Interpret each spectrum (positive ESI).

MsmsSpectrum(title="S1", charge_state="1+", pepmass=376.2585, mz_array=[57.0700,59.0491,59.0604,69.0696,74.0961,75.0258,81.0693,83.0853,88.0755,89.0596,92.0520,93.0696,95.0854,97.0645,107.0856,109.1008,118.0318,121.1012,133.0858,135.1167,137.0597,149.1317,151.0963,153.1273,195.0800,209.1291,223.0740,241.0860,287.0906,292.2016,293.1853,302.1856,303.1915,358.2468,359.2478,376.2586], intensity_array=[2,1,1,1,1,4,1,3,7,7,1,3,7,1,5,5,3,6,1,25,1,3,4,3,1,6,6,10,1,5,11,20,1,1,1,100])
C21H34N3O3+; most likely C21H33N3O3 as [M+H]+. No structure assigned. Elutes at 626 s.
Possible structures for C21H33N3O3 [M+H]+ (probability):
  CC(C)(C)C(=O)Nc1cc(NC(=O)C(C)(C)C)cc(NC(=O)C(C)(C)C)c1: 0.39
  N-[3,5-bis(2-methylbutanoylamino)phenyl]-2-methylbutanamide, CCC(C)C(=O)Nc1cc(NC(=O)C(C)CC)cc(NC(=O)C(C)CC)c1: 0.05
  not listed: 0.56
Peaks:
  57.0700 C4H9+
  59.0604 C2H7N2+
  69.0696 C5H9+
  74.0961 C4H12N+
  83.0853 C6H11+
  88.0755 C4H10NO+
  93.0696 C7H9+
  95.0854 C7H11+
  97.0645 C6H9O+
  107.0856 C8H11+
  109.1008 C8H13+
  121.1012 C9H13+
  135.1167 C10H15+
  149.1317 C11H17+
  153.1273 C10H17O+
  195.0800 C14H11O+ (C7H23N3O2 lost)
  209.1291 C11H17N2O2+ (C10H17NO lost)
  292.2016 C16H26N3O2+ (C5H8O lost)
  293.1853 C16H25N2O3+ (C5H9N lost)
  302.1856 C17H24N3O2+ (C4H10O lost)
  358.2468 C21H32N3O2+ (H2O lost)
  376.2586 C21H34N3O3+ precursor

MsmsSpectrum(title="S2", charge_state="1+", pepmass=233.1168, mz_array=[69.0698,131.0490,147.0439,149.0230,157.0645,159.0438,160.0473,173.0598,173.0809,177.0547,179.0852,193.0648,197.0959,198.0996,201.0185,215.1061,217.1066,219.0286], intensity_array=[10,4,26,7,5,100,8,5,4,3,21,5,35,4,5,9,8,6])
C14H17O3+; most likely C14H16O3 as [M+H]+. No structure assigned. Elutes at 623 s.
Peaks:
  69.0698 C5H9+ (C9H8O3 lost)
  147.0439 C9H7O2+ (C5H10O lost)
  149.0230 C8H5O3+ (C6H12 lost)
  157.0645 C11H9O+ (C3H8O2 lost)
  159.0438 C10H7O2+ (C4H10O lost)
  173.0598 C11H9O2+ (C3H8O lost)
  179.0852 C14H11+ (3 H2O lost)
  197.0959 C14H13O+ (2 H2O lost)
  215.1061 C14H15O2+ (H2O lost)

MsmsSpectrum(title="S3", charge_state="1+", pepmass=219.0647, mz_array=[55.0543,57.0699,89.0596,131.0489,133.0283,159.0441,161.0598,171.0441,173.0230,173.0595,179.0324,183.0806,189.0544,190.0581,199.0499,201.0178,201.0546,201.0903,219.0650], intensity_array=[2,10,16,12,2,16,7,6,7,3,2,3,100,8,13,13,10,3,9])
C12H11O4+; most likely C12H10O4 as [M+H]+. No structure assigned. Elutes at 616 s.
Possible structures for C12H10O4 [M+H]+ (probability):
  2-(7-methoxy-2-oxochromen-8-yl)acetaldehyde, COc1ccc2ccc(=O)oc2c1CC=O: 0.10
  5-(methoxymethoxy)naphthalene-1,4-dione, COCOc1cccc2c1C(=O)C=CC2=O: 0.07
  2-(methoxymethoxy)naphthalene-1,4-dione, COCOC1=CC(=O)c2ccccc2C1=O: 0.05
  not listed: 0.78
Peaks:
  131.0489 C9H7O+ (C3H4O3 lost)
  159.0441 C10H7O2+ (C2H4O2 lost)
  161.0598 C10H9O2+ (C2H2O2 lost)
  171.0441 C11H7O2+ (CH4O2 lost)
  189.0544 C11H9O3+ (CH2O lost)
  201.0546 C12H9O3+ (H2O lost)
  219.0650 C12H11O4+ precursor

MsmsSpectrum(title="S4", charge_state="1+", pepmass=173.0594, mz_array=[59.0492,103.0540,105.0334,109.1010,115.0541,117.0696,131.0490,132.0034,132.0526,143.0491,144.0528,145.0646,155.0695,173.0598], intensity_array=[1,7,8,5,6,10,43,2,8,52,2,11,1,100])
Ion formula C11H9O2+; adduct and structure open. Elutes at 621 s.
Peaks:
  103.0540 C8H7+ (C3H2O2 lost)
  105.0334 C7H5O+ (C4H4O lost)
  115.0541 C9H7+ (C2H2O2 lost)
  117.0696 C9H9+ (C2O2 lost)
  131.0490 C9H7O+ (C2H2O lost)
  143.0491 C10H7O+ (CH2O lost)
  145.0646 C10H9O+ (CO lost)
  173.0598 C11H9O2+ precursor

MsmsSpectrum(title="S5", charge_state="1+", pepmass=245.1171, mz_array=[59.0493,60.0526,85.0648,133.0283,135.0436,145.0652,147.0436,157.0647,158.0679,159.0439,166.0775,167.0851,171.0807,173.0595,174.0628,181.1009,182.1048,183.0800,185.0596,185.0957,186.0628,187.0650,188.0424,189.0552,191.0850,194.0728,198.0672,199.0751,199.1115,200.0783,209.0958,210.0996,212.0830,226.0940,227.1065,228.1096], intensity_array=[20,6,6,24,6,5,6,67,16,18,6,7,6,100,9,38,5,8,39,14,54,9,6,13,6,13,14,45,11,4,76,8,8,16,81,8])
C15H17O3+; most likely C15H16O3 as [M+H]+. No structure assigned. Elutes at 612 s.
Peaks:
  59.0493 C3H7O+ (C12H10O2 lost)
  85.0648 C5H9O+ (C10H8O2 lost)
  133.0283 C8H5O2+ (C7H12O lost)
  135.0436 C8H7O2+ (C7H10O lost)
  145.0652 C10H9O+ (C5H8O2 lost)
  147.0436 C9H7O2+ (C6H10O lost)
  157.0647 C11H9O+ (C4H8O2 lost)
  159.0439 C10H7O2+ (C5H10O lost)
  167.0851 C13H11+ (C2H6O3 lost)
  171.0807 C12H11O+ (C3H6O2 lost)
  173.0595 C11H9O2+ (C4H8O lost)
  181.1009 C14H13+ (CH2O2 + H2O lost)
  183.0800 C13H11O+ (C2H6O2 lost)
  185.0596 C12H9O2+ (C3H8O lost)
  185.0957 C13H13O+ (C2H4O2 lost)
  189.0552 C11H9O3+ (C4H8 lost)
  191.0850 C15H11+ (3 H2O lost)
  199.0751 C13H11O2+ (C2H6O lost)
  199.1115 C14H15O+ (CH2O2 lost)
  209.0958 C15H13O+ (2 H2O lost)
  227.1065 C15H15O2+ (H2O lost)

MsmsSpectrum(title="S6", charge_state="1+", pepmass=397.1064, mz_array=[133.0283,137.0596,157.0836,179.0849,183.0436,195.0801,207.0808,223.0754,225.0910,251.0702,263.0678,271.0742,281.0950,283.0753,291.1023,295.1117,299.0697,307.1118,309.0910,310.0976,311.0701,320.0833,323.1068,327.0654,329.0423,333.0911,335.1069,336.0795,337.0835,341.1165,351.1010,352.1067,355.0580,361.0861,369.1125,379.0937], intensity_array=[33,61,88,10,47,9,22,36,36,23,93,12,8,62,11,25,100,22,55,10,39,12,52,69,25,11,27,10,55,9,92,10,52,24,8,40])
C25H17O5+; most likely C25H16O5 as [M+H]+. No structure assigned. Elutes at 622 s.
Peaks:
  133.0283 C8H5O2+
  179.0849 C14H11+
  183.0436 C12H7O2+
  195.0801 C14H11O+
  207.0808 C15H11O+ (C10H6O4 lost)
  223.0754 C15H11O2+ (C10H6O3 lost)
  251.0702 C16H11O3+ (C9H6O2 lost)
  263.0678 C17H11O3+ (C8H6O2 lost)
  271.0742 C19H11O2+ (C6H6O3 lost)
  281.0950 C21H13O+ (C4H4O4 lost)
  283.0753 C20H11O2+ (C5H6O3 lost)
  295.1117 C22H15O+ (C3H2O4 lost)
  299.0697 C20H11O3+ (C5H6O2 lost)
  307.1118 C23H15O+ (C2H2O4 lost)
  309.0910 C22H13O2+ (C3H4O3 lost)
  311.0701 C21H11O3+ (C4H6O2 lost)
  323.1068 C23H15O2+ (C2H2O3 lost)
  327.0654 C21H11O4+ (C4H6O lost)
  333.0911 C24H13O2+ (CH2O2 + H2O lost)
  335.1069 C24H15O2+ (CH2O3 lost)
  337.0835 C23H13O3+ (C2H4O2 lost)
  341.1165 C23H17O3+ (C2O2 lost)
  351.1010 C24H15O3+ (CH2O2 lost)
  361.0861 C25H13O3+ (2 H2O lost)
  369.1125 C24H17O4+ (CO lost)
  379.0937 C25H15O4+ (H2O lost)

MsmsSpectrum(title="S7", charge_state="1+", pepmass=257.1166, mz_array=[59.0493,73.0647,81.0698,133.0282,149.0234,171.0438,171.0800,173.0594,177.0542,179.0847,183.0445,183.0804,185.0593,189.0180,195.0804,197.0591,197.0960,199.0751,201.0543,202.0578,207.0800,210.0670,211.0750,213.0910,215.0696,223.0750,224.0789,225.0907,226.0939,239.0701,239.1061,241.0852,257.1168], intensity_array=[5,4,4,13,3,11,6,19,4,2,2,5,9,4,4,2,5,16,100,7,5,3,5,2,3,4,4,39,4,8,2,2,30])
C16H17O3+; most likely C16H16O3 as [M+H]+. No structure assigned. Elutes at 620 s.
Possible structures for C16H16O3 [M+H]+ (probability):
  2-methoxy-3-(2-methylbut-3-en-2-yl)naphthalene-1,4-dione, C=CC(C)(C)C1=C(OC)C(=O)c2ccccc2C1=O: 0.11
  COC1=C(CC=C(C)C)C(=O)c2ccccc2C1=O: 0.09
  not listed: 0.80
Peaks:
  59.0493 C3H7O+ (C13H10O2 lost)
  133.0282 C8H5O2+ (C8H12O lost)
  171.0438 C11H7O2+ (C5H10O lost)
  171.0800 C12H11O+ (C4H6O2 lost)
  173.0594 C11H9O2+ (C5H8O lost)
  177.0542 C10H9O3+ (C6H8 lost)
  183.0804 C13H11O+ (C3H6O2 lost)
  185.0593 C12H9O2+ (C4H8O lost)
  195.0804 C14H11O+ (C2H6O2 lost)
  197.0960 C14H13O+ (C2H4O2 lost)
  199.0751 C13H11O2+ (C3H6O lost)
  201.0543 C12H9O3+ (C4H8 lost)
  207.0800 C15H11O+ (CH6O2 lost)
  211.0750 C14H11O2+ (C2H6O lost)
  225.0907 C15H13O2+ (CH4O lost)
  257.1168 C16H17O3+ precursor

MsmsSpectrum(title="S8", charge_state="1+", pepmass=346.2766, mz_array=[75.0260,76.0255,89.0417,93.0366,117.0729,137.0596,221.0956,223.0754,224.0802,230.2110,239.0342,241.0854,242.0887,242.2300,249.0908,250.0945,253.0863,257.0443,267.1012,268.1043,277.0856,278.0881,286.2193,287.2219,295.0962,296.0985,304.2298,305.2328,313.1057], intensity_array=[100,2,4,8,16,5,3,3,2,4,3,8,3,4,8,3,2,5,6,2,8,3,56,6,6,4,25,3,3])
No confident match or formula. Elutes at 613 s.

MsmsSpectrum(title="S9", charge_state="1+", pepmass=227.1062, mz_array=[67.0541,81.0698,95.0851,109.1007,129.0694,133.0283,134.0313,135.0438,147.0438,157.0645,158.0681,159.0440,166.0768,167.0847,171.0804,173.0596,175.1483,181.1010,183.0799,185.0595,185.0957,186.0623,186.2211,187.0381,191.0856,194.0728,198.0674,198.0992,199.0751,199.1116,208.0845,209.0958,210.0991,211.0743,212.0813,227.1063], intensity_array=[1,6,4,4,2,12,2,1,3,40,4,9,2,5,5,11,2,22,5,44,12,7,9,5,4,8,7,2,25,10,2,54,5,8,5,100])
Ion formula C15H15O2+; adduct and structure open. Possibly an in-source product of S5. Elutes at 613 s.
Peaks:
  81.0698 C6H9+ (C9H6O2 lost)
  95.0851 C7H11+ (C8H4O2 lost)
  133.0283 C8H5O2+ (C7H10 lost)
  147.0438 C9H7O2+ (C6H8 lost)
  157.0645 C11H9O+ (C4H6O lost)
  159.0440 C10H7O2+ (C5H8 lost)
  167.0847 C13H11+ (C2H4O2 lost)
  171.0804 C12H11O+ (C3H4O lost)
  173.0596 C11H9O2+ (C4H6 lost)
  181.1010 C14H13+ (CH2O2 lost)
  183.0799 C13H11O+ (C2H4O lost)
  185.0595 C12H9O2+ (C3H6 lost)
  185.0957 C13H13O+ (C2H2O lost)
  191.0856 C15H11+ (2 H2O lost)
  199.0751 C13H11O2+ (C2H4 lost)
  199.1116 C14H15O+ (CO lost)
  209.0958 C15H13O+ (H2O lost)
  211.0743 C14H11O2+ (CH4 lost)
  227.1063 C15H15O2+ precursor

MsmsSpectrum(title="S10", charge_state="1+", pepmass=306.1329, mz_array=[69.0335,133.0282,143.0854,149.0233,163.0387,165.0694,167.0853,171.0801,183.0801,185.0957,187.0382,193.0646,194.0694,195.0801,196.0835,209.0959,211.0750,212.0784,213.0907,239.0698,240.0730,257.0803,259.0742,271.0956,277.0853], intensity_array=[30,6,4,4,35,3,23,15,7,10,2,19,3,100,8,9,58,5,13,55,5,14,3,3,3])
C16H20NO5+; most likely C16H16O5 as [M+NH4]+. No structure assigned. Elutes at 623 s.
Peaks:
  69.0335 C4H5O+
  133.0282 C8H5O2+ (C8H15NO3 lost)
  163.0387 C9H7O3+ (C7H13NO2 lost)
  167.0853 C13H11+ (C3H9NO5 lost)
  171.0801 C12H11O+ (C4H9NO4 lost)
  183.0801 C13H11O+ (C3H9NO4 lost)
  185.0957 C13H13O+ (C3H7NO4 lost)
  193.0646 C14H9O+ (C2H11NO4 lost)
  195.0801 C14H11O+ (C2H9NO4 lost)
  209.0959 C15H13O+ (CH7NO4 lost)
  211.0750 C14H11O2+ (C2H9NO3 lost)
  213.0907 C14H13O2+ (C2H7NO3 lost)
  239.0698 C15H11O3+ (CH9NO2 lost)
  257.0803 C15H13O4+ (CH7NO lost)

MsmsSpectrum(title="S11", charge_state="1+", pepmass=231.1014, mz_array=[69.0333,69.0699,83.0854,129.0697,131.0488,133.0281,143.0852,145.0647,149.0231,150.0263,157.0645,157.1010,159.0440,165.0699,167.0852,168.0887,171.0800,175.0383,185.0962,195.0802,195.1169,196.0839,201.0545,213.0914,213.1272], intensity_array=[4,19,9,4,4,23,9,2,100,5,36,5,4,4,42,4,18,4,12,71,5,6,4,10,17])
Ion formula C14H15O3+; adduct and structure open. Elutes at 627 s.
Peaks:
  69.0699 C5H9+ (C9H6O3 lost)
  83.0854 C6H11+ (C8H4O3 lost)
  129.0697 C10H9+ (C4H6O3 lost)
  131.0488 C9H7O+ (C5H8O2 lost)
  133.0281 C8H5O2+ (C6H10O lost)
  143.0852 C11H11+ (C3H4O3 lost)
  149.0231 C8H5O3+ (C6H10 lost)
  157.0645 C11H9O+ (C3H6O2 lost)
  157.1010 C12H13+ (C2H2O3 lost)
  159.0440 C10H7O2+ (C4H8O lost)
  167.0852 C13H11+ (CH2O2 + H2O lost)
  171.0800 C12H11O+ (C2H4O2 lost)
  185.0962 C13H13O+ (CH2O2 lost)
  195.0802 C14H11O+ (2 H2O lost)
  213.0914 C14H13O2+ (H2O lost)

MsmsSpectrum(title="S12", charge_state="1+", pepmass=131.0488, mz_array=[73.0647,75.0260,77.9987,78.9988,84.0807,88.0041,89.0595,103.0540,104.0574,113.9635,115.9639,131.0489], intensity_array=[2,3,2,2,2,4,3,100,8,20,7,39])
Ion formula C9H7O+; adduct and structure open. Elutes at 614 s.
Possible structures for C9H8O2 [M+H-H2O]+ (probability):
  Cinnamic acid, O=C(O)C=Cc1ccccc1: 0.36
  not listed: 0.64
Peaks:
  103.0540 C8H7+ (CO lost)
  131.0489 C9H7O+ precursor

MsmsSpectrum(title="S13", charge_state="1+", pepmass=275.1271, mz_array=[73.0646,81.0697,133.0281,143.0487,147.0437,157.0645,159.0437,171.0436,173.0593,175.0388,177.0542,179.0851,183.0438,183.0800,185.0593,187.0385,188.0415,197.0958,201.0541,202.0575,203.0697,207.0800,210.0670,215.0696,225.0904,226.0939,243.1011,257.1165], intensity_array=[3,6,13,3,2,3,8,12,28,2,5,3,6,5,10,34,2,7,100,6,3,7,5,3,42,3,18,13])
Ion formula C16H19O4+; adduct and structure open. Elutes at 619 s.
Peaks:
  81.0697 C6H9+ (C10H10O4 lost)
  133.0281 C8H5O2+ (C8H14O2 lost)
  159.0437 C10H7O2+ (C6H12O2 lost)
  171.0436 C11H7O2+ (C5H12O2 lost)
  173.0593 C11H9O2+ (C5H10O2 lost)
  177.0542 C10H9O3+ (C6H10O lost)
  183.0800 C13H11O+ (C3H8O3 lost)
  185.0593 C12H9O2+ (C4H10O2 lost)
  187.0385 C11H7O3+ (C5H12O lost)
  197.0958 C14H13O+ (C2H6O3 lost)
  201.0541 C12H9O3+ (C4H10O lost)
  207.0800 C15H11O+ (CH8O3 lost)
  225.0904 C15H13O2+ (CH6O2 lost)
  243.1011 C15H15O3+ (CH4O lost)
  257.1165 C16H17O3+ (H2O lost)

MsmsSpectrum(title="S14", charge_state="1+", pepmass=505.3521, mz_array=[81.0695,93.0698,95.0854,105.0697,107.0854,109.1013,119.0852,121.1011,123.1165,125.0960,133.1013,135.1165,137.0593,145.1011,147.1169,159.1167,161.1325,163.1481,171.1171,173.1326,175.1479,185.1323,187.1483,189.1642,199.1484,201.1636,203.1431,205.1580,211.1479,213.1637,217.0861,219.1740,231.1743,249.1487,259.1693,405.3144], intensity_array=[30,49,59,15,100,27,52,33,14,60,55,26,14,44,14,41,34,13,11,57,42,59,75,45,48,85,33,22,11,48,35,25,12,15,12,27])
C30H49O6+; most likely C30H48O6 as [M+H]+. No structure assigned. Elutes at 614 s.
Peaks:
  81.0695 C6H9+
  93.0698 C7H9+
  95.0854 C7H11+
  105.0697 C8H9+
  107.0854 C8H11+
  109.1013 C8H13+
  119.0852 C9H11+
  121.1011 C9H13+
  123.1165 C9H15+
  125.0960 C8H13O+
  133.1013 C10H13+
  135.1165 C10H15+
  137.0593 C8H9O2+
  145.1011 C11H13+
  147.1169 C11H15+
  159.1167 C12H15+
  161.1325 C12H17+
  163.1481 C12H19+
  171.1171 C13H15+
  173.1326 C13H17+
  175.1479 C13H19+
  185.1323 C14H17+
  187.1483 C14H19+
  189.1642 C14H21+
  199.1484 C15H19+
  201.1636 C15H21+
  203.1431 C14H19O+
  205.1580 C14H21O+
  211.1479 C16H19+
  213.1637 C16H21+
  217.0861 C13H13O3+
  219.1740 C15H23O+
  231.1743 C16H23O+
  249.1487 C15H21O3+
  259.1693 C17H23O2+
  405.3144 C29H41O+ (CH8O5 lost)

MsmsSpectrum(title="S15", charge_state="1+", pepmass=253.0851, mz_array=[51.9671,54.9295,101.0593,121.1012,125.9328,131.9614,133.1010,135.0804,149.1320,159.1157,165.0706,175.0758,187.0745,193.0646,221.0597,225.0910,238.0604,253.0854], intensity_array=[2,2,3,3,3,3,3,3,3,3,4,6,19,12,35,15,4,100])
Ion formula C16H13O3+; adduct and structure open. Elutes at 614 s.
Possible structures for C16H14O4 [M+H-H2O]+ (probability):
  COc1cc(C=CC(=O)c2ccccc2O)ccc1O: 0.10
  COc1cc(C=CC(=O)c2ccc(O)cc2)ccc1O: 0.04
  not listed: 0.86
Peaks:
  165.0706 C13H9+ (C3H4O3 lost)
  187.0745 C12H11O2+ (C4H2O lost)
  193.0646 C14H9O+ (C2H4O2 lost)
  221.0597 C15H9O2+ (CH4O lost)
  225.0910 C15H13O2+ (CO lost)
  253.0854 C16H13O3+ precursor

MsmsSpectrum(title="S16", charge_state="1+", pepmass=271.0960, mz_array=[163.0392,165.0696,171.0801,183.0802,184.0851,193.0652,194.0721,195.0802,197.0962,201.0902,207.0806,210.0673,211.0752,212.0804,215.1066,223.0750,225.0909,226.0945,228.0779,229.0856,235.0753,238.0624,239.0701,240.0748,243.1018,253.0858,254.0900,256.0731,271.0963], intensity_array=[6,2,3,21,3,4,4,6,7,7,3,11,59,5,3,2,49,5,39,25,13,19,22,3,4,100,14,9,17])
Level 3: related to the [M+H-H2O]+ ion of Beijinchrome D, CC(=O)c1c(O)cc2cccc3c2c1CC(C)(O)O3, with +CH2O (+30.0106 Da). That gives C16H15O4+. The scaffold is a hypothesis. Elutes at 622 s.
Peaks:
  165.0696 C13H9+ (C3H6O4 lost)
  171.0801 C12H11O+ (C4H4O3 lost)
  183.0802 C13H11O+ (C3H4O3 lost)
  193.0652 C14H9O+ (C2H6O3 lost)
  195.0802 C14H11O+ (C2H4O3 lost)
  197.0962 C14H13O+ (C2H2O3 lost)
  201.0902 C13H13O2+ (C3H2O2 lost)
  207.0806 C15H11O+ (CH2O2 + H2O lost)
  211.0752 C14H11O2+ (C2H4O2 lost)
  223.0750 C15H11O2+ (CH4O2 lost)
  225.0909 C15H13O2+ (CH2O2 lost)
  229.0856 C14H13O3+ (C2H2O lost)
  235.0753 C16H11O2+ (2 H2O lost)
  239.0701 C15H11O3+ (CH4O lost)
  253.0858 C16H13O3+ (H2O lost)
  271.0963 C16H15O4+ precursor

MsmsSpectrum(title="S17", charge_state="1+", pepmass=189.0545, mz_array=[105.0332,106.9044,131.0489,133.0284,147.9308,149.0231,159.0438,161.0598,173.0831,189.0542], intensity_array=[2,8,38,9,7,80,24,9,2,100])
Ion formula C11H9O3+; adduct and structure open. Elutes at 616 s.
Peaks:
  131.0489 C9H7O+ (C2H2O2 lost)
  133.0284 C8H5O2+ (C3H4O lost)
  149.0231 C8H5O3+ (C3H4 lost)
  159.0438 C10H7O2+ (CH2O lost)
  161.0598 C10H9O2+ (CO lost)
  189.0542 C11H9O3+ precursor

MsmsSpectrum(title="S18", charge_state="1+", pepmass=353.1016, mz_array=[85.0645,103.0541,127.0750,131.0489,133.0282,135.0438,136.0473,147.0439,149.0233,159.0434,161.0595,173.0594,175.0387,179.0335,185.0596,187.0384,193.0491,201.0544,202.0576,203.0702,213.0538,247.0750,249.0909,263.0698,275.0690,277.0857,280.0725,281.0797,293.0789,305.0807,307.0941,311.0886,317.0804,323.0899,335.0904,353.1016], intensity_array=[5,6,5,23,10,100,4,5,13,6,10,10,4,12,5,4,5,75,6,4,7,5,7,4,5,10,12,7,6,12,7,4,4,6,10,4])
Ion formula C20H17O6+; adduct and structure open. Elutes at 614 s.
Peaks:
  85.0645 C5H9O+
  103.0541 C8H7+
  131.0489 C9H7O+
  133.0282 C8H5O2+
  135.0438 C8H7O2+
  147.0439 C9H7O2+
  149.0233 C8H5O3+
  159.0434 C10H7O2+ (C10H10O4 lost)
  161.0595 C10H9O2+ (C10H8O4 lost)
  173.0594 C11H9O2+ (C9H8O4 lost)
  175.0387 C10H7O3+ (C10H10O3 lost)
  179.0335 C9H7O4+ (C11H10O2 lost)
  185.0596 C12H9O2+ (C8H8O4 lost)
  193.0491 C10H9O4+ (C10H8O2 lost)
  201.0544 C12H9O3+ (C8H8O3 lost)
  213.0538 C13H9O3+ (C7H8O3 lost)
  247.0750 C17H11O2+ (C3H6O4 lost)
  249.0909 C17H13O2+ (C3H4O4 lost)
  275.0690 C18H11O3+ (C2H6O3 lost)
  277.0857 C18H13O3+ (C2H4O3 lost)
  281.0797 C17H13O4+ (C3H4O2 lost)
  293.0789 C18H13O4+ (C2H4O2 lost)
  305.0807 C19H13O4+ (CH4O2 lost)
  307.0941 C19H15O4+ (CH2O2 lost)
  311.0886 C18H15O5+ (C2H2O lost)
  323.0899 C19H15O5+ (CH2O lost)
  335.0904 C20H15O5+ (H2O lost)
  353.1016 C20H17O6+ precursor

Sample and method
Listed for the study as a whole: Bacteria, Fungi
MS platform: Q Exactive Plus
Study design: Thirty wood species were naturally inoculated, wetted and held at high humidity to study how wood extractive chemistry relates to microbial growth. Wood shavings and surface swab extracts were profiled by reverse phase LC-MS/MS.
Extract: 50% methanol soak
Method: reverse phase LC-MS/MS, Q Exactive Plus
Material: wood shavings extract
Dataset: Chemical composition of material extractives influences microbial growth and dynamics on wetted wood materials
Keywords: metabolomics, built environment, wood
